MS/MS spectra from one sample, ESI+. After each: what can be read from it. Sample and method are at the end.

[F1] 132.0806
<peak mz="74.0254" i="5"/>;
<peak mz="77.0383" i="7"/> (C6H5+ (C3H5N lost));
<peak mz="79.0546" i="12"/> (C6H7+ (C3H3N lost));
<peak mz="89.0390" i="12"/> (C7H5+ (C2H5N lost));
<peak mz="90.0468" i="17"/> (C7H6+•);
<peak mz="95.0500" i="12"/>;
<peak mz="103.0541" i="16"/> (C8H7+ (CH3N lost));
<peak mz="105.0447" i="15"/>;
<peak mz="105.0702" i="31"/> (C8H9+ (HCN lost));
<peak mz="115.0559" i="17"/>;
<peak mz="117.0567" i="100"/> (C8H7N+•);
<peak mz="118.0623" i="11"/>;
<peak mz="130.0655" i="30"/>;
<peak mz="132.0807" i="17"/> (precursor)
ID: The ion is C9H10N+. Confidence 1.00. It comes off at 0.4 min.

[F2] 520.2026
<peak mz="132.0814" i="8"/> (C9H10N+);
<peak mz="178.0854" i="43"/> (C10H12NO2+);
<peak mz="196.0968" i="12"/> (C10H14NO3+);
<peak mz="202.0844" i="9"/>;
<peak mz="256.0954" i="10"/> (C15H14NO3+);
<peak mz="258.1116" i="8"/> (C15H16NO3+);
<peak mz="276.1235" i="17"/> (C15H18NO4+);
<peak mz="294.1349" i="11"/> (C15H20NO5+);
<peak mz="304.1181" i="34"/>;
<peak mz="322.1281" i="71"/> (C16H20NO6+);
<peak mz="323.1310" i="17"/>;
<peak mz="340.1385" i="100"/> (C16H22NO7+);
<peak mz="341.1416" i="24"/>;
<peak mz="502.1906" i="9"/> (C22H32NO12+ (H2O lost))
ID: C22H34NO13+; most likely C22H33NO13 as [M+H]+. No structure assigned. Confidence 0.99. It comes off at 0.4 min.

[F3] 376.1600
<peak mz="132.0809" i="40"/> (C9H10N+);
<peak mz="133.0639" i="2"/>;
<peak mz="133.0831" i="5"/>;
<peak mz="134.0964" i="5"/> (C9H12N+);
<peak mz="150.0909" i="7"/> (C9H12NO+);
<peak mz="160.0761" i="2"/>;
<peak mz="178.0861" i="100"/> (C10H12NO2+);
<peak mz="179.0892" i="9"/>;
<peak mz="192.0662" i="6"/> (C10H10NO3+);
<peak mz="196.0977" i="18"/> (C10H14NO3+)
ID: The ion is C16H26NO9+. Confidence 0.92. It comes off at 0.5 min.

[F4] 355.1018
<peak mz="117.0328" i="5"/> (C8H5O+);
<peak mz="135.0442" i="15"/> (C8H7O2+);
<peak mz="145.0281" i="14"/> (C9H5O2+);
<peak mz="162.0546" i="2"/>;
<peak mz="163.0389" i="100"/> (C9H7O3+);
<peak mz="164.0434" i="5"/>
ID: Level 2: Chlorogenic Acid | C16H18O9 | [M+H]+ | O=C(C=Cc1ccc(O)c(O)c1)OC1CC(O)(C(=O)O)CC(O)C1O Ambiguous: Cryptochlorogenic acid (O=C(C=Cc1ccc(O)c(O)c1)OC1C(O)CC(O)(C(=O)O)CC1O) fits too. Belongs to Organic oxygen compounds > Organooxygen compounds. It comes off at 0.8 min.

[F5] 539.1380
<peak mz="163.0390" i="33"/> (C9H7O3+);
<peak mz="164.0429" i="7"/>;
<peak mz="197.0412" i="3"/> (C7H10NaO5+);
<peak mz="215.0534" i="12"/> (C7H12NaO6+);
<peak mz="337.1008" i="3"/>;
<peak mz="347.0733" i="18"/> (C15H16NaO8+);
<peak mz="348.0788" i="5"/>;
<peak mz="359.0739" i="17"/> (C16H16NaO8+);
<peak mz="365.0839" i="14"/> (C15H18NaO9+);
<peak mz="377.0880" i="16"/> (C18H17O9+);
<peak mz="493.1299" i="4"/> (C21H26NaO12+ (CH2O2 lost));
<peak mz="521.1280" i="25"/> (C22H26NaO13+ (H2O lost));
<peak mz="522.1328" i="9"/>;
<peak mz="539.1374" i="100"/> (precursor)
ID: C22H28NaO14+; most likely C22H28O14 as [M+Na]+. No structure assigned. Confidence 0.98. It comes off at 0.8 min.
Candidates for C22H28O14 [M+Na]+, with the chance of each: O=C(C=Cc1ccc(OC2OC(CO)C(O)C(O)C2O)c(O)c1)OC1CC(O)(C(=O)O)CC(O)C1O (0.06) | 4-O-(4-O-glucopyranosylcaffeoyl)quinic acid, O=C(C=Cc1ccc(OC2OC(CO)C(O)C(O)C2O)c(O)c1)OC1C(O)CC(O)(C(=O)O)CC1O (0.06) | O=C(C=Cc1ccc(O)c(OC2OC(CO)C(O)C(O)C2O)c1)OC1C(O)CC(O)(C(=O)O)CC1O (0.04) | none of these (0.84)

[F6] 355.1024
<peak mz="117.0344" i="5"/>;
<peak mz="135.0441" i="18"/> (C8H7O2+);
<peak mz="145.0281" i="14"/> (C9H5O2+);
<peak mz="163.0386" i="100"/> (C9H7O3+);
<peak mz="164.0420" i="8"/>
ID: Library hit: Chlorogenic Acid; C16H18O9; [M+H]+; O=C(C=Cc1ccc(O)c(O)c1)OC1CC(O)(C(=O)O)CC(O)C1O. Ambiguous: Cryptochlorogenic acid (O=C(C=Cc1ccc(O)c(O)c1)OC1C(O)CC(O)(C(=O)O)CC1O) fits too. It comes off at 0.8 min.

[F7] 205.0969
<peak mz="115.0535" i="15"/> (C9H7+ (C2H6N2O2 lost));
<peak mz="117.0583" i="15"/>;
<peak mz="118.0651" i="83"/> (C8H8N+ (*c1c[nH]c2ccccc12));
<peak mz="119.0670" i="6"/>;
<peak mz="130.0654" i="18"/> (C9H8N+ indolylmethyl (quinolinium));
<peak mz="132.0802" i="25"/> (C9H10N+ (*Cc1c[nH]c2ccccc12));
<peak mz="142.0648" i="20"/> (C10H8N+ (CH5NO2 lost));
<peak mz="143.0728" i="47"/> (C10H9N+•);
<peak mz="144.0797" i="43"/> (C10H10N+ (CH3NO2 lost));
<peak mz="146.0598" i="100"/> (C9H8NO+ (C2H5NO lost));
<peak mz="147.0638" i="6"/>;
<peak mz="159.0916" i="15"/> (C10H11N2+ tryptophan immonium);
<peak mz="170.0602" i="18"/> (C11H8NO+ (H2O + NH3 lost));
<peak mz="188.0707" i="15"/> (C11H10NO2+ (NH3 lost))
ID: Putatively Tryptophan (C11H12N2O2, [M+H]+): NC(Cc1c[nH]c2ccccc12)C(=O)O. It comes off at 0.9 min.

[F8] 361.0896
<peak mz="119.0478" i="25"/>;
<peak mz="147.0438" i="100"/> (C9H7O2+);
<peak mz="148.0489" i="23"/>;
<peak mz="169.0253" i="20"/> (C9H6NaO2+);
<peak mz="197.0394" i="9"/>;
<peak mz="215.0503" i="27"/>;
<peak mz="257.0305" i="7"/>;
<peak mz="343.0771" i="13"/> (C16H16NaO7+ (H2O lost));
<peak mz="361.0916" i="19"/> (precursor)
ID: C16H18O8, [M+Na]+: 1,3,4-trihydroxy-5-[(E)-3-(4-hydroxyphenyl)prop-2-enoyl]oxycyclohexane-1-carboxylic acid or an isomer (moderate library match). O=C(C=Cc1ccc(O)cc1)OC1CC(O)(C(=O)O)CC(O)C1O. It comes off at 1.5 min.

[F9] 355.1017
<peak mz="117.0357" i="4"/>;
<peak mz="135.0434" i="13"/> (C8H7O2+);
<peak mz="145.0297" i="12"/>;
<peak mz="163.0392" i="100"/> (C9H7O3+);
<peak mz="164.0420" i="9"/>;
<peak mz="177.0546" i="3"/>
ID: Chlorogenic Acid, C16H18O9, [M+H]+, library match (level 2). SMILES C(=Cc1ccc(O)c(O)c1)C(=O)OC1CC(O)(C(=O)O)CC(O)C1O The isomer Cryptochlorogenic acid (O=C(C=Cc1ccc(O)c(O)c1)OC1C(O)CC(O)(C(=O)O)CC1O) fits about as well. Class: Organic oxygen compounds / Organooxygen compounds. It comes off at 2.1 min.

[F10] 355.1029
<peak mz="117.0331" i="5"/> (C8H5O+);
<peak mz="135.0433" i="15"/> (C8H7O2+);
<peak mz="145.0286" i="13"/> (C9H5O2+);
<peak mz="163.0389" i="100"/> (C9H7O3+);
<peak mz="164.0423" i="9"/>
ID: C16H18O9, seen as [M+H]+. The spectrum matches Chlorogenic Acid, OC1(C(=O)O)CC(O)C(O)C(OC(=O)C=Cc2ccc(O)c(O)c2)C1 (MSI level 2). Alternative with the same formula: Cryptochlorogenic acid (O=C(C=Cc1ccc(O)c(O)c1)OC1C(O)CC(O)(C(=O)O)CC1O). Class: Organooxygen compounds. It comes off at 2.2 min.

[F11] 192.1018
<peak mz="91.0563" i="8"/>;
<peak mz="107.0490" i="4"/> (C7H7O+ (C4H7NO lost));
<peak mz="107.0730" i="7"/> (C7H9N+•);
<peak mz="108.0784" i="5"/>;
<peak mz="119.0486" i="5"/> (C8H7O+ (C3H7NO lost));
<peak mz="134.0605" i="24"/> (C8H8NO+ (C3H6O lost));
<peak mz="135.0445" i="6"/> (C8H7O2+ (C3H7N lost));
<peak mz="149.0821" i="24"/>;
<peak mz="150.0912" i="39"/> (C9H12NO+ (C2H2O lost));
<peak mz="151.0917" i="4"/>;
<peak mz="174.0906" i="6"/> (C11H12NO+ (H2O lost));
<peak mz="181.0747" i="5"/>;
<peak mz="192.1009" i="100"/> (precursor)
ID: The ion is C11H14NO2+. Likely class: Pyridines and derivatives. Confidence 1.00. It comes off at 2.7 min.

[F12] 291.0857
<peak mz="119.0483" i="5"/> (C8H7O+);
<peak mz="123.0440" i="61"/> (C7H7O2+);
<peak mz="139.0392" i="100"/> (C7H7O3+);
<peak mz="140.0426" i="5"/>;
<peak mz="143.0500" i="7"/>;
<peak mz="147.0437" i="27"/> (C9H7O2+);
<peak mz="148.0474" i="4"/>;
<peak mz="161.0590" i="14"/> (C10H9O2+);
<peak mz="165.0548" i="10"/> (C9H9O3+);
<peak mz="177.0520" i="3"/>;
<peak mz="179.0704" i="6"/> (C10H11O3+);
<peak mz="189.0544" i="5"/> (C11H9O3+);
<peak mz="207.0645" i="15"/> (C11H11O4+ (C4H4O2 lost));
<peak mz="208.0672" i="3"/>
ID: Level 2: epicatechin | C15H14O6 | [M+H]+ | OC1Cc2c(O)cc(O)cc2OC1c1ccc(O)c(O)c1 The spectrum does not separate it from 3`,4,4`,5,7-Pentahydroxyflavan (Oc1cc(O)c2c(c1)OC(c1ccc(O)c(O)c1)CC2O). It comes off at 3.1 min.

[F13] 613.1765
<peak mz="85.0285" i="3"/>;
<peak mz="129.0546" i="3"/>;
<peak mz="137.0231" i="100"/> (C7H5O3+);
<peak mz="138.0261" i="7"/>;
<peak mz="139.0371" i="2"/>;
<peak mz="179.0338" i="9"/> (C9H7O4+);
<peak mz="195.0296" i="3"/>;
<peak mz="203.0330" i="3"/>;
<peak mz="287.0547" i="27"/> (C15H11O6+);
<peak mz="288.0584" i="4"/>;
<peak mz="305.0653" i="81"/> (C15H13O7+);
<peak mz="306.0690" i="16"/>;
<peak mz="307.0719" i="2"/>;
<peak mz="329.0643" i="3"/>
ID: The ion is C27H33O16+. Confidence 1.00. It comes off at 3.1 min.

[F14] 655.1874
<peak mz="85.0301" i="2"/>;
<peak mz="313.0693" i="23"/> (C17H13O6+);
<peak mz="314.0711" i="4"/>;
<peak mz="319.0476" i="4"/>;
<peak mz="327.0860" i="3"/>;
<peak mz="347.0758" i="100"/> (C17H15O8+);
<peak mz="348.0771" i="30"/>;
<peak mz="349.0816" i="3"/>;
<peak mz="350.0969" i="4"/>;
<peak mz="621.1952" i="2"/>
ID: The ion is C29H35O17+. Likely class: Flavonoids. Confidence 1.00. It comes off at 3.6 min.

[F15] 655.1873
<peak mz="259.0629" i="2"/>;
<peak mz="313.0707" i="100"/> (C17H13O6+);
<peak mz="314.0745" i="14"/>;
<peak mz="315.0753" i="2"/>;
<peak mz="327.0818" i="4"/>;
<peak mz="337.1123" i="3"/>;
<peak mz="347.0747" i="15"/> (C17H15O8+);
<peak mz="348.0810" i="3"/>;
<peak mz="621.1855" i="7"/>
ID: The ion is C29H35O17+. Confidence 0.95. It comes off at 3.6 min.

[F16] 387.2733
<peak mz="178.1210" i="20"/>;
<peak mz="179.1233" i="3"/>;
<peak mz="203.1139" i="3"/>;
<peak mz="205.1314" i="100"/> (C10H18N2NaO+);
<peak mz="206.1339" i="12"/>;
<peak mz="223.1398" i="2"/>;
<peak mz="345.1318" i="3"/>
ID: The ion is C20H36N4NaO2+. Confidence 0.98. It comes off at 4.2 min.

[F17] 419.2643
<peak mz="93.0695" i="11"/> (C7H9+);
<peak mz="107.0857" i="19"/> (C8H11+);
<peak mz="109.1018" i="15"/> (C8H13+);
<peak mz="119.0878" i="15"/>;
<peak mz="121.1026" i="13"/>;
<peak mz="123.1156" i="12"/>;
<peak mz="127.1118" i="18"/>;
<peak mz="133.1012" i="17"/> (C10H13+);
<peak mz="135.1161" i="100"/> (C10H15+);
<peak mz="147.1157" i="22"/>;
<peak mz="161.1360" i="14"/>;
<peak mz="203.1792" i="85"/> (C15H23+);
<peak mz="204.1835" i="11"/>;
<peak mz="221.1901" i="67"/> (C15H25O+)
ID: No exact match. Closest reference: a known compound, CC(O)CCC1C(COC2OC(CO)C(O)C(O)C2O)CC(O)CC1(C)C ([M+H]+ 393.2483), shifted by +26.0157 (+C2H2). (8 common, 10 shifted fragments) Likely C21H38O8, observed as [M+H]+. The formula is firmer than the structure. It comes off at 4.5 min.

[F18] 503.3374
<peak mz="133.1014" i="33"/> (C10H13+);
<peak mz="145.1014" i="31"/> (C11H13+);
<peak mz="147.1171" i="39"/> (C11H15+);
<peak mz="173.1323" i="32"/> (C13H17+);
<peak mz="175.1480" i="41"/> (C13H19+);
<peak mz="187.1484" i="100"/> (C14H19+);
<peak mz="189.1644" i="93"/> (C14H21+);
<peak mz="201.1636" i="63"/> (C15H21+);
<peak mz="203.1431" i="35"/> (C14H19O+);
<peak mz="203.1793" i="32"/> (C15H23+);
<peak mz="215.1447" i="33"/>;
<peak mz="391.2997" i="52"/> (C28H39O+);
<peak mz="409.3112" i="60"/> (C28H41O2+ (C2H6O4 lost));
<peak mz="421.3107" i="37"/> (C29H41O2+ (CH6O4 lost))
ID: C30H47O6+; most likely C30H46O6 as [M+H]+. No structure assigned. Confidence 0.91. It comes off at 6.0 min.

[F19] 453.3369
<peak mz="107.0858" i="23"/> (C8H11+);
<peak mz="119.0852" i="32"/> (C9H11+);
<peak mz="121.1011" i="31"/> (C9H13+);
<peak mz="133.1009" i="39"/> (C10H13+);
<peak mz="145.1014" i="32"/> (C11H13+);
<peak mz="159.1168" i="37"/> (C12H15+);
<peak mz="175.1482" i="26"/> (C13H19+);
<peak mz="187.1483" i="41"/> (C14H19+);
<peak mz="189.1637" i="58"/> (C14H21+);
<peak mz="201.1636" i="100"/> (C15H21+);
<peak mz="213.1639" i="29"/> (C16H21+);
<peak mz="215.1794" i="38"/> (C16H23+);
<peak mz="219.1744" i="53"/> (C15H23O+);
<peak mz="407.3317" i="52"/> (C29H43O+ (CH2O2 lost))
ID: The ion is C30H45O3+. Confidence 1.00. It comes off at 6.1 min.

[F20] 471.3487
<peak mz="119.0856" i="37"/> (C9H11+);
<peak mz="133.1006" i="48"/> (C10H13+);
<peak mz="145.1012" i="23"/> (C11H13+);
<peak mz="159.1164" i="41"/> (C12H15+);
<peak mz="161.1324" i="28"/> (C12H17+);
<peak mz="175.1473" i="24"/> (C13H19+);
<peak mz="187.1498" i="31"/>;
<peak mz="189.1643" i="58"/> (C14H21+);
<peak mz="191.1792" i="24"/> (C14H23+);
<peak mz="201.1632" i="100"/> (C15H21+);
<peak mz="213.1602" i="29"/>;
<peak mz="215.1797" i="26"/> (C16H23+);
<peak mz="219.1753" i="30"/> (C15H23O+);
<peak mz="407.3271" i="41"/>
ID: C30H47O4+; most likely C30H46O4 as [M+H]+. No structure assigned. Likely class: Prenol lipids. Confidence 0.79. It comes off at 6.1 min.
Candidates, with the chance of each: CC1(C)CCC2(C(=O)O)CCC3(C)C(=CCC4C5(C)CCC(=O)C(C)(CO)C5CCC43C)C2C1 as [M+H]+ (0.06) | C=C(C)C1CCC2(C(=O)O)CCC3(C)C(CCC4C5(C)CCC(=O)C(C)(C)C5C(O)CC43C)C12 as [M+H]+ (0.06) | Asiatic Acid, CC1CCC2(C(=O)O)CCC3(C)C(=CCC4C5(C)CC(O)C(O)C(C)(CO)C5CCC43C)C2C1C as [M+H-H2O]+ (0.03) | none of these (0.85)

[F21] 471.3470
<peak mz="119.0842" i="39"/>;
<peak mz="135.1164" i="44"/> (C10H15+);
<peak mz="145.1005" i="26"/> (C11H13+);
<peak mz="159.1161" i="28"/> (C12H15+);
<peak mz="161.1327" i="26"/> (C12H17+);
<peak mz="163.1474" i="26"/> (C12H19+);
<peak mz="177.1634" i="27"/> (C13H21+);
<peak mz="187.1478" i="57"/> (C14H19+);
<peak mz="189.1639" i="61"/> (C14H21+);
<peak mz="191.1789" i="27"/> (C14H23+);
<peak mz="201.1630" i="100"/> (C15H21+);
<peak mz="203.1784" i="45"/> (C15H23+);
<peak mz="213.1628" i="31"/> (C16H21+);
<peak mz="407.3316" i="37"/> (C29H43O+ (CH2O2 + H2O lost))
ID: The ion is C30H47O4+. Likely class: Prenol lipids. Confidence 1.00. It comes off at 6.3 min.

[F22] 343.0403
<peak mz="111.9952" i="4"/>;
<peak mz="130.0032" i="4"/>;
<peak mz="139.9904" i="17"/> (C6H3ClNO+ (*C(=O)c1cccnc1Cl));
<peak mz="141.9865" i="5"/>;
<peak mz="163.0769" i="3"/>;
<peak mz="233.1533" i="12"/>;
<peak mz="271.0878" i="43"/>;
<peak mz="272.0943" i="23"/>;
<peak mz="273.1015" i="9"/> (C18H13N2O+ (Cl2 lost));
<peak mz="289.0588" i="6"/>;
<peak mz="307.0637" i="100"/> (C18H12ClN2O+ (HCl lost));
<peak mz="308.0686" i="9"/>;
<peak mz="309.0593" i="25"/>;
<peak mz="343.0417" i="4"/> (precursor)
ID: C18H12Cl2N2O, seen as [M+H]+; assigned to Boscalid, O=C(Nc1ccccc1-c1ccc(Cl)cc1)c1cccnc1Cl. Confidence 0.90. It comes off at 6.3 min.
Candidates for C18H12Cl2N2O [M+H]+, with the chance of each: Boscalid, O=C(Nc1ccccc1-c1ccc(Cl)cc1)c1cccnc1Cl (0.90) | none of these (0.10)

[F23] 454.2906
<peak mz="155.0111" i="4"/>;
<peak mz="282.2760" i="13"/>;
<peak mz="313.2742" i="100"/> (C19H37O3+);
<peak mz="314.2775" i="25"/>;
<peak mz="315.2770" i="4"/>
ID: LPE 16:0, C21H44NO7P, [M+H]+; lysophosphatidylethanolamine by its class-specific fragments. It comes off at 7.0 min.

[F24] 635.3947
<peak mz="147.0439" i="100"/> (C9H7O2+);
<peak mz="148.0476" i="11"/>;
<peak mz="161.1328" i="11"/> (C12H17+);
<peak mz="175.1484" i="11"/> (C13H19+);
<peak mz="187.1480" i="27"/> (C14H19+);
<peak mz="189.1642" i="22"/> (C14H21+);
<peak mz="201.1641" i="28"/> (C15H21+);
<peak mz="215.1799" i="11"/> (C16H23+);
<peak mz="219.1744" i="19"/> (C15H23O+);
<peak mz="261.1842" i="11"/> (C17H25O2+);
<peak mz="407.3307" i="34"/> (C29H43O+);
<peak mz="408.3343" i="11"/>;
<peak mz="435.3273" i="10"/> (C30H43O2+);
<peak mz="453.3373" i="24"/> (C30H45O3+)
ID: C39H55O7+; most likely C39H54O7 as [M+H]+. No structure assigned. Confidence 0.94. It comes off at 7.0 min.

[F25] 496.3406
<peak mz="86.0968" i="3"/>;
<peak mz="104.1076" i="21"/> (C5H14NO+);
<peak mz="125.0004" i="7"/> (C2H6O4P+);
<peak mz="184.0730" i="100"/> (C5H15NO4P+);
<peak mz="185.0771" i="6"/>;
<peak mz="258.1091" i="4"/> (C8H21NO6P+);
<peak mz="313.2727" i="5"/> (C19H37O3+);
<peak mz="314.2823" i="3"/>;
<peak mz="478.3272" i="5"/> (C24H49NO6P+ (H2O lost));
<peak mz="496.3424" i="18"/> (precursor)
ID: LPC 16:0, C24H50NO7P, [M+H]+; lysophosphatidylcholine by its class-specific fragments. It comes off at 7.0 min.

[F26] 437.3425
<peak mz="109.1021" i="30"/>;
<peak mz="135.1175" i="27"/> (C10H15+);
<peak mz="149.1332" i="42"/> (C11H17+);
<peak mz="159.1164" i="33"/> (C12H15+);
<peak mz="173.1331" i="25"/> (C13H17+);
<peak mz="189.1633" i="40"/> (C14H21+);
<peak mz="201.1624" i="26"/> (C15H21+);
<peak mz="203.1796" i="36"/> (C15H23+);
<peak mz="215.1801" i="46"/> (C16H23+);
<peak mz="229.1946" i="22"/> (C17H25+);
<peak mz="295.2428" i="27"/> (C22H31+);
<peak mz="391.3368" i="100"/> (C29H43+ (CH2O2 lost));
<peak mz="392.3388" i="27"/>;
<peak mz="437.3439" i="86"/> (precursor)
ID: The ion is C30H45O2+. Confidence 1.00. It comes off at 7.1 min.

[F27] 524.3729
<peak mz="104.1066" i="22"/> (C5H14NO+);
<peak mz="125.0005" i="5"/> (C2H6O4P+);
<peak mz="184.0732" i="100"/> (C5H15NO4P+);
<peak mz="185.0771" i="9"/>;
<peak mz="258.1092" i="4"/> (C8H21NO6P+);
<peak mz="341.3071" i="7"/>;
<peak mz="506.3575" i="7"/> (C26H53NO6P+ (H2O lost));
<peak mz="522.5963" i="4"/>;
<peak mz="524.3696" i="27"/> (precursor)
ID: Fragments are those of a lysophosphatidylcholine. Mass fits LPC 18:0, C26H54NO7P, as [M+H]+. The spectrum gives chain length, not branching or attachment site. It comes off at 7.6 min.

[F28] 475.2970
<peak mz="161.1310" i="7"/>;
<peak mz="163.1491" i="4"/>;
<peak mz="189.1646" i="5"/> (C14H21+);
<peak mz="191.1804" i="9"/>;
<peak mz="251.0466" i="85"/> (C12H12O4P+);
<peak mz="252.0503" i="14"/>;
<peak mz="307.1096" i="100"/> (C16H20O4P+);
<peak mz="308.1131" i="21"/>;
<peak mz="363.1725" i="91"/> (C20H28O4P+);
<peak mz="364.1742" i="21"/>;
<peak mz="419.2372" i="15"/>
ID: C28H44O4P+; most likely C28H43O4P as [M+H]+. No structure assigned. Likely class: Organic phosphoric acids and derivatives. Confidence 0.90. It comes off at 8.4 min.
Candidates for C28H43O4P [M+H]+, with the chance of each: bis(2,4-ditert-butylphenyl) hydrogen phosphate, CC(C)(C)c1ccc(OP(=O)(O)Oc2ccc(C(C)(C)C)cc2C(C)(C)C)c(C(C)(C)C)c1 (0.30) | bis(2,6-ditert-butylphenyl) hydrogen phosphate, CC(C)(C)c1cccc(C(C)(C)C)c1OP(=O)(O)Oc1c(C(C)(C)C)cccc1C(C)(C)C (0.07) | CC(C)(C)CC(C)(C)c1ccc(OP(=O)(O)Oc2ccc(C(C)(C)CC(C)(C)C)cc2)cc1 (0.04) | bis(3,5-ditert-butylphenyl) hydrogen phosphate, CC(C)(C)c1cc(OP(=O)(O)Oc2cc(C(C)(C)C)cc(C(C)(C)C)c2)cc(C(C)(C)C)c1 (0.03) | none of these (0.56)

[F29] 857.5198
<peak mz="283.0186" i="100"/> (C6H13NaO9P+);
<peak mz="284.0182" i="7"/>;
<peak mz="285.0242" i="3"/>;
<peak mz="523.2764" i="3"/>;
<peak mz="575.5022" i="14"/>;
<peak mz="576.5020" i="7"/>;
<peak mz="577.5012" i="4"/> (C33H69O7+);
<peak mz="597.4800" i="5"/>;
<peak mz="598.4804" i="3"/>;
<peak mz="601.5237" i="5"/>;
<peak mz="602.5300" i="2"/>;
<peak mz="857.5161" i="31"/> (precursor)
ID: C43H79NaO13P+; most likely C43H79O13P as [M+Na]+. No structure assigned. Confidence 0.98. It comes off at 9.0 min.

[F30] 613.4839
<peak mz="95.0849" i="11"/> (C7H11+);
<peak mz="109.1031" i="13"/>;
<peak mz="121.1015" i="15"/> (C9H13+);
<peak mz="147.1169" i="11"/> (C11H15+);
<peak mz="149.1324" i="13"/> (C11H17+);
<peak mz="161.1330" i="11"/> (C12H17+);
<peak mz="175.1481" i="11"/> (C13H19+);
<peak mz="259.2059" i="13"/> (C18H27O+);
<peak mz="261.2207" i="25"/> (C18H29O+);
<peak mz="335.2572" i="45"/> (C21H35O3+);
<peak mz="336.2639" i="11"/> (C21H36O3+•);
<peak mz="337.2708" i="16"/>;
<peak mz="595.4727" i="14"/> (C39H63O4+ (H2O lost));
<peak mz="613.4830" i="100"/> (precursor)
ID: C39H65O5+; most likely C39H64O5 as [M+H]+. No structure assigned. Likely class: Glycerolipids. Confidence 0.94. It comes off at 9.6 min.

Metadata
Source given for the study: food metagenome
Mass spectrometer: maXis
Study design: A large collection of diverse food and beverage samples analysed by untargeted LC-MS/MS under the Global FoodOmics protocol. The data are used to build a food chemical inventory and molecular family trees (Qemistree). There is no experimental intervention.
Method: dilution 1x
Material: orchard view cherry
Project: GFOP - subsets - Qemistree
Repository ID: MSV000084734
